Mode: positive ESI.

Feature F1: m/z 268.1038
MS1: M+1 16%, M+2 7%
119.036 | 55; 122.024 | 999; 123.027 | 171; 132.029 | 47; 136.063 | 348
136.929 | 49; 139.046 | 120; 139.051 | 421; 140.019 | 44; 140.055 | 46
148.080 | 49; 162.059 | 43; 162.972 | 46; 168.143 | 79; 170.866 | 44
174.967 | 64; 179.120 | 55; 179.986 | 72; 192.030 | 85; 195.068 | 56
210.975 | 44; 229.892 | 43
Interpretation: Best ion formula, uncertain: C10H14N5O4+. Observed at 1.6 min. CE 15.
Peaks:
  119.036 C5H3N4+
  122.024 C6H4NO2+
  139.051 C6H7N2O2+

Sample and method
Acquired on: Waters SYNAPT G2-S
